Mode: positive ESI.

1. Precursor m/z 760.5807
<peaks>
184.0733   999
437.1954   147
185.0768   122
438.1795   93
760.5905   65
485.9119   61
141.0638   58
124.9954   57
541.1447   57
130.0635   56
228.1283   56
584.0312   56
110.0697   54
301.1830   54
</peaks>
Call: phosphatidylcholine; PC 34:1; C42H82NO8P; [M+H]+. Sum composition; the individual chains are not resolved. Eluted at 363 s.

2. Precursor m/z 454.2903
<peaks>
313.2729   999 "C19H37O3+"
282.2760   249
95.0868   237 "C7H11+"
314.2816   217
155.0089   162
97.1045   69
274.2737   67 "C16H36NO2+"
339.2617   60
176.0662   59
216.0511   57
164.1180   53
222.1362   53
123.0474   52
215.9881   52
</peaks>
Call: lysophosphatidylethanolamine; LPE 16:0; C21H44NO7P; [M+H]+. Eluted at 393 s.

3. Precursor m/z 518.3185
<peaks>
459.2465   999 "C21H41NaO7P+ (C3H9N lost)"
104.1082   416 "C5H14NO+"
146.9820   288 "C2H5NaO4P+"
313.2725   281 "C19H37O3+"
460.2487   250
518.3209   107 "C24H50NNaO7P+ (precursor)"
314.2747   59
461.2544   51
</peaks>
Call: Level 3: C24H50NO7P | [M+Na]+ | LPC 16:0 or isomer. The spectrum gives chain length, not branching or attachment site. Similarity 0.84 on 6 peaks. Eluted at 396 s.

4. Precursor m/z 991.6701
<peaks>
496.3381   999
497.3423   284
991.6721   141 "C48H101N2O14P2+ (precursor)"
104.1079   108 "C5H14NO+"
184.0708   81
518.3183   53
498.3439   52
</peaks>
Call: Ion formula C48H101N2O14P2+; adduct and structure open. Eluted at 396 s.

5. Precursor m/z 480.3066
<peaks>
339.2914   999 "C21H39O3+"
184.0733   415
104.1076   381 "C5H14NO+"
340.2928   334
308.2932   216 "C20H38NO+"
309.2971   121
135.1186   103
97.1019   100 "C7H13+"
124.9983   85
98.9861   81
341.2943   80
95.0848   79 "C7H11+"
83.0856   74 "C6H11+"
173.0192   74
</peaks>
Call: Ion formula C23H47NO7P+; adduct and structure open. Eluted at 404 s.

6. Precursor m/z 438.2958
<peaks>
266.2833   999 "C18H36N+"
284.2956   187 "C18H38NO+"
267.2841   179
98.9858   68
285.2996   45
155.0100   40 "C3H8O5P+"
</peaks>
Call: C21H44NO6P, seen as [M+H]+: LPE O-16:1. Double-bond position and branching are not determined. Eluted at 404 s.

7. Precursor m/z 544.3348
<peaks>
485.2612   999 "C23H43NaO7P+ (C3H9N lost)"
104.1075   660 "C5H14NO+"
146.9815   460 "C2H5NaO4P+"
339.2875   283
486.2623   257
105.1100   76
86.0989   67
184.0746   57
441.2521   56
487.2719   51
544.3370   50 "C26H52NNaO7P+ (precursor)"
340.2848   49
</peaks>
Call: Level 3: C26H52NO7P | [M+Na]+ | LPC 18:1 or isomer. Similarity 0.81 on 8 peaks. Eluted at 407 s.

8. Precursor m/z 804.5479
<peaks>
184.0740   999
185.0747   144
146.9848   136 "C4H4O4P+"
621.4834   94
804.5472   79 "C46H79NO8P+ (precursor)"
104.1092   61
546.3578   58 "C28H53NO7P+"
547.3662   58
745.4955   57
622.4878   56
745.4531   56
359.0222   44
508.8585   41
</peaks>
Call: [M+H]+ of PC 38:7, C46H78NO8P. Eluted at 436 s.

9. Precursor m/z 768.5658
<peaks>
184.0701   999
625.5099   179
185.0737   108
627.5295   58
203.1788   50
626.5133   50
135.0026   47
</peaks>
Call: Unknown. Eluted at 478 s.

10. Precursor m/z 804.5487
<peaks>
184.0723   999
621.4822   436
146.9809   432 "C2H5NaO4P+"
804.5452   406 "C44H80NNaO8P+ (precursor)"
745.4744   308 "C41H71NaO8P+ (C3H9N lost)"
746.4805   156
622.4833   141
599.4999   98
747.4838   60
86.0974   49 "C5H12N+"
</peaks>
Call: Ion formula C44H80NNaO8P+; adduct and structure open. Eluted at 500 s.

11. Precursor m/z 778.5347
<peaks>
184.0722   999
146.9813   309
595.4627   140
778.5320   126 "C44H77NO8P+ (precursor)"
719.4593   90
597.4818   80
721.4733   72
720.4562   54 "C40H67NO8P+ (C4H10 lost)"
596.4691   51
599.4977   44
573.4841   41
</peaks>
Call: [M+H]+ of PC 36:6, C44H76NO8P. Eluted at 504 s.

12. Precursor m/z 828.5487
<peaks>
645.4829   999
828.5501   719 "C46H80NNaO8P+ (precursor)"
769.4743   659 "C43H71NaO8P+ (C3H9N lost)"
146.9818   531 "C2H5NaO4P+"
646.4861   399
770.4791   292
184.0735   187
623.4995   175
647.4918   151
771.4839   143
86.0978   131 "C5H12N+"
624.5057   77
</peaks>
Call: Ion formula C46H80NNaO8P+; adduct and structure open. Eluted at 525 s.

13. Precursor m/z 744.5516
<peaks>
184.0735   999
602.5220   177
601.5132   168
185.0781   155
744.5620   114 "C41H79NO8P+ (precursor)"
109.1003   70 "C8H13+"
600.5220   65
267.1206   64
164.0194   53
265.2580   53
86.1028   51
205.1426   51 "C10H21O4+"
115.0775   45
121.1011   43 "C9H13+"
</peaks>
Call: Ion formula C41H79NO8P+; adduct and structure open. Eluted at 567 s.

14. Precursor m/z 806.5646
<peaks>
184.0730   999
146.9819   167
621.4828   123 "C34H70O7P+"
804.5498   112
745.4754   76
806.5667   71 "C46H81NO8P+ (precursor)"
622.4838   56
185.0753   48
746.4811   47
623.4962   45
747.4882   41
</peaks>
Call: Ion C46H81NO8P+, likely [M+H]+ of C46H80NO8P; structure open. Likely class: Glycerophospholipids. Eluted at 575 s.

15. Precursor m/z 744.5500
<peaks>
184.0728   999
605.5408   136
97.0673   110
107.0877   106
601.5213   83 "C39H69O4+"
603.5294   83
185.0739   70
109.1009   65 "C8H13+"
211.0885   63
602.5364   61
247.0899   60
463.2448   60 "C22H40O8P+"
265.2507   59
309.1661   56 "C24H21+"
</peaks>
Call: Ion formula C41H79NO8P+; adduct and structure open. Eluted at 587 s.

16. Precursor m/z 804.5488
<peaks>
184.0716   999
804.5464   861
621.4815   821
146.9805   773
745.4743   576 "C41H71NaO8P+ (C3H9N lost)"
622.4835   361
746.4756   253
747.4791   120
599.5038   111
623.4916   104
86.0980   81
164.9907   71
600.4977   60
313.2736   52 "C19H37O3+"
</peaks>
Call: Ion formula C44H80NNaO8P+; adduct and structure open. Eluted at 607 s.

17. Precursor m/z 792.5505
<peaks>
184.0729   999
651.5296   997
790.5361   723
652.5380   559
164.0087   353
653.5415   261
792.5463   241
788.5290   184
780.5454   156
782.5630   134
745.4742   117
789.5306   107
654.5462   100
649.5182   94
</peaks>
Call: Ion formula C45H79NO8P+; adduct and structure open. Eluted at 790 s.

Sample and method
Sample origin: Mus musculus
Mass spectrometer: maXis 4G
Extract: methanol-water (7:3)
Treatment: glycocholic acid gavage
Material: esophagus
Project: Bile acids gavage experiment
